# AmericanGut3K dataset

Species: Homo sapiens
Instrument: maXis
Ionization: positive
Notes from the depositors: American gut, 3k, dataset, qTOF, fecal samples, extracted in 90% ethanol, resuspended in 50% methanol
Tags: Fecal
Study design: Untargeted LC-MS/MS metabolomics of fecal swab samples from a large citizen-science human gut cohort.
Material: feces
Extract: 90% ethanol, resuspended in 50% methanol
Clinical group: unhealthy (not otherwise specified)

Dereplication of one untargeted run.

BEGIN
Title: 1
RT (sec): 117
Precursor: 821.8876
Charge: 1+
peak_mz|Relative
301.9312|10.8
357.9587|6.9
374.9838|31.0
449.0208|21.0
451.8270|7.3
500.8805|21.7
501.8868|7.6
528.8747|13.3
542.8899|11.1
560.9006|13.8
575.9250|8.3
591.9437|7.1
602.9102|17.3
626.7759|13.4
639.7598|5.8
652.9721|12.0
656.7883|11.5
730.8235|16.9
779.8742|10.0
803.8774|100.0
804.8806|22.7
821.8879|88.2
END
Level 3: C19H26I3N3O9 | [M+H]+ | Iohexol or isomer | CC(=O)N(CC(O)CO)c1c(I)c(C(=O)NCC(O)CO)c(I)c(C(=O)NCC(O)CO)c1I

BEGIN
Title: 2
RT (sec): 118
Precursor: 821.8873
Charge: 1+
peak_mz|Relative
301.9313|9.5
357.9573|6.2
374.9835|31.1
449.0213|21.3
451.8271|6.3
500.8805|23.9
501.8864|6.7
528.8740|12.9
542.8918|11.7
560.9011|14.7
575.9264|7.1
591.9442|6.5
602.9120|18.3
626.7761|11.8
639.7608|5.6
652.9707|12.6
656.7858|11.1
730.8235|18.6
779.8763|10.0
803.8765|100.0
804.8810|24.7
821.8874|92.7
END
C19H26I3N3O9, [M+H]+: Iohexol or an isomer (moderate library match). CC(=O)N(CC(O)CO)c1c(I)c(C(=O)NCC(O)CO)c(I)c(C(=O)NCC(O)CO)c1I

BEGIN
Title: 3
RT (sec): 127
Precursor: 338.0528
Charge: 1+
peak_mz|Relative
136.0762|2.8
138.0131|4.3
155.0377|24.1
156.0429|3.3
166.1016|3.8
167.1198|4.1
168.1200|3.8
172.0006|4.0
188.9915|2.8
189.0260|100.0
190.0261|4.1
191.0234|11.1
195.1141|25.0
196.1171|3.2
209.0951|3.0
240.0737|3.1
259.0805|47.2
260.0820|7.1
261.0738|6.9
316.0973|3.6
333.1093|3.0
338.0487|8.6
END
C8H15N7O2S3, seen as [M+H]+; assigned to famotidine, NC(N)=Nc1nc(CSCCC(N)=NS(N)(=O)=O)cs1.
Chance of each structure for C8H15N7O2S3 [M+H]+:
famotidine, NC(N)=Nc1nc(CSCCC(N)=NS(N)(=O)=O)cs1: 0.90
something else: 0.10
Peak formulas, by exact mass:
155.0377 C5H7N4S+
189.0260 C5H9N4S2+
338.0487 precursor

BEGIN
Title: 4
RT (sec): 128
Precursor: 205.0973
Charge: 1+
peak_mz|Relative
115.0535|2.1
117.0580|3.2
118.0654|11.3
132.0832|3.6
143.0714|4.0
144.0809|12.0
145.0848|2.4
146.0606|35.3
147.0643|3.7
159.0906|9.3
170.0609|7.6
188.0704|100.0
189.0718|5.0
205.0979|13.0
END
Putatively Tryptophan (C11H12N2O2, [M+H]+): NC(Cc1c[nH]c2ccccc12)C(=O)O Ambiguous: O=C(O)CNCc1c[nH]c2ccccc12 fits too.
Peak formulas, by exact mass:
115.0535 C9H7+ (loss of C2H6N2O2)
118.0654 C8H8N+ (loss of C3H5NO2)
144.0809 C10H10N+ (loss of CH3NO2)
146.0606 C9H8NO+ (loss of C2H5NO)
170.0609 C11H8NO+ (loss of H2O + NH3)
188.0704 C11H10NO2+ (loss of NH3)
205.0979 precursor

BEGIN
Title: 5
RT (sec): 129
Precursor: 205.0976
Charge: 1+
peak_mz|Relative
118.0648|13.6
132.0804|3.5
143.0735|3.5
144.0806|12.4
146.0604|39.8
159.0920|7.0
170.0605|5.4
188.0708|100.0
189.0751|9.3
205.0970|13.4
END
Neutral formula C11H12N2O2 ([M+H]+); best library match Tryptophan, SMILES NC(Cc1c[nH]c2ccccc12)C(=O)O. The isomer O=C(O)CNCc1c[nH]c2ccccc12 fits about as well.
Peak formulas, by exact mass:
118.0648 C8H8N+ (loss of C3H5NO2)
132.0804 C9H10N+ (loss of C2H3NO2)
144.0806 C10H10N+ (loss of CH3NO2)
146.0604 C9H8NO+ (loss of C2H5NO)
159.0920 C10H11N2+ (loss of CH2O2)
170.0605 C11H8NO+ (loss of H2O + NH3)
188.0708 C11H10NO2+ (loss of NH3)
205.0970 precursor

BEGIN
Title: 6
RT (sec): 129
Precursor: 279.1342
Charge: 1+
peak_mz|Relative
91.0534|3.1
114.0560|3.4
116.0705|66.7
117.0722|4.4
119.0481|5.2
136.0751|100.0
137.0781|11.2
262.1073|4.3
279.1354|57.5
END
tyrosyl-proline, C14H18N2O4, [M+H]+, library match (level 2). SMILES NC(Cc1ccc(O)cc1)C(=O)N1CCCC1C(=O)O.
Peak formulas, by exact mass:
91.0534 C7H7+ benzyl/tropylium
116.0705 C5H10NO2+
119.0481 C8H7O+
136.0751 C8H10NO+ tyrosine immonium
262.1073 C14H16NO4+ (loss of NH3)
279.1354 precursor

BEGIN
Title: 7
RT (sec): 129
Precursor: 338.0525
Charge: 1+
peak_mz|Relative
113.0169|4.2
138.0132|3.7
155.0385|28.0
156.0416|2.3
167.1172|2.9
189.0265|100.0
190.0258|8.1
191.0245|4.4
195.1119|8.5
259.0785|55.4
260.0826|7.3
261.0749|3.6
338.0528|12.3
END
Level 3: C8H15N7O2S3 | [M+H]+ | famotidine or isomer | NC(N)=Nc1nc(CSCCC(N)=NS(N)(=O)=O)cs1.
Peak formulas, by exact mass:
113.0169 C4H5N2S+
155.0385 C5H7N4S+
189.0265 C5H9N4S2+
259.0785 C8H15N6S2+ (loss of HNO2S)
338.0528 precursor

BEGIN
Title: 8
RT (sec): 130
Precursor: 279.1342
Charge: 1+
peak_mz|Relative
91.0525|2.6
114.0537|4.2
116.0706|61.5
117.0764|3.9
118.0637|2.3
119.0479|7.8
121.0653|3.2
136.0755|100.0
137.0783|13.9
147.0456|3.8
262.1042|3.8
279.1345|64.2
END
C14H18N2O4, seen as [M+H]+. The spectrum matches tyrosyl-proline, c1cc(CC(N)C(=O)N2CCCC2C(=O)O)ccc1O (MSI level 2).
Peak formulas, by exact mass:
116.0706 C5H10NO2+
121.0653 C8H9O+
136.0755 C8H10NO+ tyrosine immonium
279.1345 precursor

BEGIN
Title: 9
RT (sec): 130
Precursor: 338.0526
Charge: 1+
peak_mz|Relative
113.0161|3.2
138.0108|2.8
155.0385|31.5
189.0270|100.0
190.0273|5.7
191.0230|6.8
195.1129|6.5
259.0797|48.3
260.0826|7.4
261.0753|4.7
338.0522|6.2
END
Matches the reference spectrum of famotidine. Formula C8H15N7O2S3, ion [M+H]+, structure N(=C(N)N)c1nc(CSCCC(N)=NS(N)(=O)=O)cs1.
Peak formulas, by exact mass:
113.0161 C4H5N2S+
155.0385 C5H7N4S+
189.0270 C5H9N4S2+
259.0797 C8H15N6S2+ (loss of HNO2S)
338.0522 precursor

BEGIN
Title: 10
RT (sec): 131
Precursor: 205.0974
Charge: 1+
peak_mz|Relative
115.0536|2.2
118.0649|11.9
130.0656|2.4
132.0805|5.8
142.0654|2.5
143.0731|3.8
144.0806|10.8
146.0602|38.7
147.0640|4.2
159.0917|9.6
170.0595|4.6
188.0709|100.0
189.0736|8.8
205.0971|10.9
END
Putatively Tryptophan (C11H12N2O2, [M+H]+): NC(Cc1c[nH]c2ccccc12)C(=O)O The spectrum does not separate it from O=C(O)CNCc1c[nH]c2ccccc12.
Peak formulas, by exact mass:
115.0536 C9H7+ (loss of C2H6N2O2)
118.0649 C8H8N+ (loss of C3H5NO2)
130.0656 C9H8N+ (loss of C2H5NO2)
132.0805 C9H10N+ (loss of C2H3NO2)
142.0654 C10H8N+ (loss of CH5NO2)
144.0806 C10H10N+ (loss of CH3NO2)
146.0602 C9H8NO+ (loss of C2H5NO)
159.0917 C10H11N2+ (loss of CH2O2)
170.0595 C11H8NO+ (loss of H2O + NH3)
188.0709 C11H10NO2+ (loss of NH3)
205.0971 precursor

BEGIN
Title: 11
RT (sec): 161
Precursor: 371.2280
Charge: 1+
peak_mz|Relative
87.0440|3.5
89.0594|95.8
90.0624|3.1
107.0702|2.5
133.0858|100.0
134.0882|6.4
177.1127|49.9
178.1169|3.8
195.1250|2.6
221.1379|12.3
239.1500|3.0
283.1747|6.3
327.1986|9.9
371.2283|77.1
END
The ion is C16H35O9+.
Peak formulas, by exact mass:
89.0594 C4H9O2+
133.0858 C6H13O3+
177.1127 C8H17O4+
221.1379 C10H21O5+
283.1747 C12H27O7+ (loss of C4H8O2)
371.2283 precursor

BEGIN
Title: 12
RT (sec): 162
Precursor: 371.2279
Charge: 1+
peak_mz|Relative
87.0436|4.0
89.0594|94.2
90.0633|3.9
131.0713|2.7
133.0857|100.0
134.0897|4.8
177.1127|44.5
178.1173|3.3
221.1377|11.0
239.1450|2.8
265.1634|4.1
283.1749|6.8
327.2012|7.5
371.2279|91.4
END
The ion is C16H35O9+.
Peak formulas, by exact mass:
89.0594 C4H9O2+
133.0857 C6H13O3+
177.1127 C8H17O4+
221.1377 C10H21O5+
283.1749 C12H27O7+ (loss of C4H8O2)
327.2012 C14H31O8+ (loss of C2H4O)
371.2279 precursor

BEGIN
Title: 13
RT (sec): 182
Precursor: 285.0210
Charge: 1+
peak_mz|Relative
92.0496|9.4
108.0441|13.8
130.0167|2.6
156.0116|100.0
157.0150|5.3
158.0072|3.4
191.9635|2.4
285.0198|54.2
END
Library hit: Sulfachloropyridazine; C10H9ClN4O2S; [M+H]+; Nc1ccc(S(=O)(=O)Nc2ccc(Cl)nn2)cc1. The spectrum does not separate it from Sulfaclozine (Nc1ccc(S(=O)(=O)Nc2cncc(Cl)n2)cc1).
Peak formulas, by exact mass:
92.0496 C6H6N+
108.0441 C6H6NO+
130.0167 C4H5ClN3+
156.0116 C6H6NO2S+
285.0198 precursor

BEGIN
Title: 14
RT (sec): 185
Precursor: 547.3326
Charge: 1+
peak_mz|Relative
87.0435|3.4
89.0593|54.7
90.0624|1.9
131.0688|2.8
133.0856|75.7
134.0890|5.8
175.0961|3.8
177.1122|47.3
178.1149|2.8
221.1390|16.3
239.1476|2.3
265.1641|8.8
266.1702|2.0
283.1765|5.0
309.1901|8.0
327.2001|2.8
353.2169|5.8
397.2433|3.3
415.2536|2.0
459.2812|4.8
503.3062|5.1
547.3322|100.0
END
The ion is C24H51O13+.
Peak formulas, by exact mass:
87.0435 C4H7O2+
89.0593 C4H9O2+
133.0856 C6H13O3+
175.0961 C8H15O4+
177.1122 C8H17O4+
221.1390 C10H21O5+
265.1641 C12H25O6+
309.1901 C14H29O7+
353.2169 C16H33O8+
397.2433 C18H37O9+
459.2812 C20H43O11+ (loss of C4H8O2)
503.3062 C22H47O12+ (loss of C2H4O)
547.3322 precursor

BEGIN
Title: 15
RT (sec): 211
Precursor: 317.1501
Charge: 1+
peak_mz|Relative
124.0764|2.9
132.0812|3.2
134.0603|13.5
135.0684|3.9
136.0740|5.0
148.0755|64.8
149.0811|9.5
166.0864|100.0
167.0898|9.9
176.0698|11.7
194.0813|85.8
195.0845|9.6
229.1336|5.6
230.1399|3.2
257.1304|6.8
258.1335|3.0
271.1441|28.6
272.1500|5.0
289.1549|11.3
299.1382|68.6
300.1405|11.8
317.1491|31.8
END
The ion is C17H21N2O4+.
Peak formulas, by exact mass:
134.0603 C8H8NO+
148.0755 C9H10NO+
166.0864 C9H12NO2+
176.0698 C10H10NO2+
194.0813 C10H12NO3+
229.1336 C14H17N2O+ (loss of C3H4O3)
271.1441 C16H19N2O2+ (loss of CH2O2)
289.1549 C16H21N2O3+ (loss of CO)
299.1382 C17H19N2O3+ (loss of H2O)
317.1491 precursor

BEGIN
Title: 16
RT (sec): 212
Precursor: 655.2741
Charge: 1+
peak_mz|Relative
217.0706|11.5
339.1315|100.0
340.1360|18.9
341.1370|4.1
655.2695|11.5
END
The ion is C34H40N4NaO8+. Another ion of the same compound would help confirm this.
Peak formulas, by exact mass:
217.0706 C9H13O6+
339.1315 C17H20N2NaO4+
655.2695 precursor

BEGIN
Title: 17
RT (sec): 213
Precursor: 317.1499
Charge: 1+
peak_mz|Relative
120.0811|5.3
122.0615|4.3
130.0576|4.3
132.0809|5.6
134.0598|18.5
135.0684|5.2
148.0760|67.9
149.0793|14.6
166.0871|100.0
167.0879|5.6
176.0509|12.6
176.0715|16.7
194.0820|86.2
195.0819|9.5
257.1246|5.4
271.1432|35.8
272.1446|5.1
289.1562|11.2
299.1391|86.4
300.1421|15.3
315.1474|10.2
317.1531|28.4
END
The ion is C17H21N2O4+.
Peak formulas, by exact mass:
120.0811 C8H10N+
132.0809 C9H10N+
134.0598 C8H8NO+
148.0760 C9H10NO+
166.0871 C9H12NO2+
176.0715 C10H10NO2+
194.0820 C10H12NO3+
271.1432 C16H19N2O2+ (loss of CH2O2)
299.1391 C17H19N2O3+ (loss of H2O)
317.1531 precursor

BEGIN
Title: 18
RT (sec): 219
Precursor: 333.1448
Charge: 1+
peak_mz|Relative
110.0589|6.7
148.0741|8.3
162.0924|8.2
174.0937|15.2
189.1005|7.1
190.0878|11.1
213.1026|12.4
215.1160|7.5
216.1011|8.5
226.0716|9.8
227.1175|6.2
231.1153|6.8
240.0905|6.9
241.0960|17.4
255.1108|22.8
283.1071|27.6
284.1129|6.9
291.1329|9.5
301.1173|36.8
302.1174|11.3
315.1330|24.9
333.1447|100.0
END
Ion C17H21N2O5+, likely [M+H]+ of C17H20N2O5; structure open.
Peak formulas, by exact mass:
213.1026 C13H13N2O+
216.1011 C13H14NO2+
226.0716 C10H12NO5+
227.1175 C14H15N2O+
255.1108 C12H17NO5+•
283.1071 C16H15N2O3+ (loss of CH6O2)
291.1329 C15H19N2O4+ (loss of C2H2O)
301.1173 C16H17N2O4+ (loss of CH4O)
315.1330 C17H19N2O4+ (loss of H2O)
333.1447 precursor

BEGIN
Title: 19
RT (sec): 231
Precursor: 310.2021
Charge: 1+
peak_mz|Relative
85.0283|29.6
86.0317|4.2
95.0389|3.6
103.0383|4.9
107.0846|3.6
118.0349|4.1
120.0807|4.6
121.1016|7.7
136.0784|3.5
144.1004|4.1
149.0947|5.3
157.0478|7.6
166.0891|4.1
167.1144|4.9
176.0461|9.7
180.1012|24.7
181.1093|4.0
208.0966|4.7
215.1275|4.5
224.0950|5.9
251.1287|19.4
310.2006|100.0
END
[M+H]+ of CAR 10:3, C17H27NO4 (rule-based lipid annotation).
Peak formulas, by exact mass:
85.0283 C4H5O2+
103.0383 C4H7O3+
107.0846 C8H11+
120.0807 C8H10N+
121.1016 C9H13+
180.1012 C10H14NO2+
181.1093 C10H15NO2+•
208.0966 C11H14NO3+
215.1275 C11H19O4+ (loss of C6H9N)
310.2006 precursor

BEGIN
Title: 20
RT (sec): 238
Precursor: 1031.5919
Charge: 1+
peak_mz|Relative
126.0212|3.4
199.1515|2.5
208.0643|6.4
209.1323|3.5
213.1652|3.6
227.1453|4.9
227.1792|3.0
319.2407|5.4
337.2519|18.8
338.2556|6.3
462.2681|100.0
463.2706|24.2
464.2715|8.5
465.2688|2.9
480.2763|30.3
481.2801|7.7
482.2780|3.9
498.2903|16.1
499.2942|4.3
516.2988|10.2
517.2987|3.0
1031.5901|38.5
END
The ion is C52H91N2O14S2+.
Chance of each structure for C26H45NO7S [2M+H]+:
Taurocholic acid, CC(CCC(=O)NCCS(=O)(=O)O)C1CCC2C3C(O)CC4CC(O)CCC4(C)C3CC(O)C12C: 0.30
CC1CC(O)CC2CC(O)C3C(CC(O)C4(C)C(C(C)CCC(=O)NCCS(=O)(=O)O)CCC34)C12: 0.03
something else: 0.67
Peak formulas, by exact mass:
208.0643 C7H14NO4S+
516.2988 C26H46NO7S+
1031.5901 precursor

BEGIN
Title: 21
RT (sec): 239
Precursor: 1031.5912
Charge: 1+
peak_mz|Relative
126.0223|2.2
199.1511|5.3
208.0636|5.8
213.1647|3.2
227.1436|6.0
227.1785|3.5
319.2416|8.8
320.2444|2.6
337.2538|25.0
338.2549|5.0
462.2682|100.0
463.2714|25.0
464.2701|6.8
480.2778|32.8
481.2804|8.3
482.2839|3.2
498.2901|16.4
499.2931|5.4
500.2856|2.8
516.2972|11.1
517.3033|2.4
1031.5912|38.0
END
The ion is C52H91N2O14S2+.
Chance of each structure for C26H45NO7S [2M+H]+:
Taurocholic acid, CC(CCC(=O)NCCS(=O)(=O)O)C1CCC2C3C(O)CC4CC(O)CCC4(C)C3CC(O)C12C: 0.30
CC1CC(O)CC2CC(O)C3C(CC(O)C4(C)C(C(C)CCC(=O)NCCS(=O)(=O)O)CCC34)C12: 0.03
something else: 0.67
Peak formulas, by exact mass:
199.1511 C12H23S+
208.0636 C7H14NO4S+
227.1436 C16H19O+
480.2778 C26H42NO5S+
1031.5912 precursor

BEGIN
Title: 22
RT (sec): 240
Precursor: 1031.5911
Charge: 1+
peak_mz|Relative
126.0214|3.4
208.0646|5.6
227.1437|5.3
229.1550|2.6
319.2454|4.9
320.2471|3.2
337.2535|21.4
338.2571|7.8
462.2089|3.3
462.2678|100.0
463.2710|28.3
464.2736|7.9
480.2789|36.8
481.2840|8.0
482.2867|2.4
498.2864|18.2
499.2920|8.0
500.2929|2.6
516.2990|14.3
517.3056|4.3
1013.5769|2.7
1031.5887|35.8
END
The ion is C52H91N2O14S2+.
Chance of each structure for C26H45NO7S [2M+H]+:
Taurocholic acid, CC(CCC(=O)NCCS(=O)(=O)O)C1CCC2C3C(O)CC4CC(O)CCC4(C)C3CC(O)C12C: 0.30
CC1CC(O)CC2CC(O)C3C(CC(O)C4(C)C(C(C)CCC(=O)NCCS(=O)(=O)O)CCC34)C12: 0.03
something else: 0.67
Peak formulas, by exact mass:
208.0646 C7H14NO4S+
227.1437 C16H19O+
319.2454 C21H35S+
337.2535 C24H33O+
516.2990 C26H46NO7S+
1031.5887 precursor

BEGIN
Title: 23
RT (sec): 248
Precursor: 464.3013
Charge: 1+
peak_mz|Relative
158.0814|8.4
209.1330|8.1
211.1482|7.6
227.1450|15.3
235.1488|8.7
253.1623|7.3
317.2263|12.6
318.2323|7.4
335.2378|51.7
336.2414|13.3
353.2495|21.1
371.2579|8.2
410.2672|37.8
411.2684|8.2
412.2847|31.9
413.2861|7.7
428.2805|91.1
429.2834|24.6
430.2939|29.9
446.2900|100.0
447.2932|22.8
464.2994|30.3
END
The ion is C26H42NO6+.
Peak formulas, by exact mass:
158.0814 C7H12NO3+
209.1330 C16H17+
211.1482 C16H19+
235.1488 C18H19+
317.2263 C24H29+
335.2378 C24H31O+
371.2579 C24H35O3+ (loss of C2H7NO3)
410.2672 C26H36NO3+ (loss of 3 H2O)
428.2805 C26H38NO4+ (loss of 2 H2O)
446.2900 C26H40NO5+ (loss of H2O)
464.2994 precursor

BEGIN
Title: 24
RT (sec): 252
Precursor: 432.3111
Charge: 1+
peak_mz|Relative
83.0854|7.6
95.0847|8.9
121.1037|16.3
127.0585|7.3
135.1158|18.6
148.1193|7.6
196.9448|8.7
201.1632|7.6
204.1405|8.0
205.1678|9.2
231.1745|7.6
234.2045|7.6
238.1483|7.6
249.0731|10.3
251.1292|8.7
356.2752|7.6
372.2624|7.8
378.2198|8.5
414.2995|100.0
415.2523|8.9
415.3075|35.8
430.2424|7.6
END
The ion is C26H42NO4+.
Peak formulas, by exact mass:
83.0854 C6H11+
95.0847 C7H11+
135.1158 C10H15+
201.1632 C15H21+
231.1745 C16H23O+
414.2995 C26H40NO3+ (loss of H2O)
415.3075 C26H41NO3+•

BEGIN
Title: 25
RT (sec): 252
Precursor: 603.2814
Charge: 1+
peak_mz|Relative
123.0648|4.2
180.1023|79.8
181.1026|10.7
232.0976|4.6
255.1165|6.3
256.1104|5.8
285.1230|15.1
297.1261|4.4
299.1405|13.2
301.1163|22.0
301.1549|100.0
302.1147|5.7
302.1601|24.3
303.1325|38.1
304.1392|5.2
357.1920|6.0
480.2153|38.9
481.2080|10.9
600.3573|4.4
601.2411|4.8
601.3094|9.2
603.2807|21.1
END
Ion C33H39N4O7+, likely [M+H]+ of C33H38N4O7; structure open.
Peak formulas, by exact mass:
123.0648 C4H11O4+
180.1023 C10H14NO2+
232.0976 C13H14NO3+
255.1165 C20H15+
285.1230 C16H17N2O3+
299.1405 C20H17N3+•
301.1163 C13H19NO7+•
301.1549 C17H21N2O3+
304.1392 C13H22NO7+
481.2080 C25H29N4O6+
603.2807 precursor
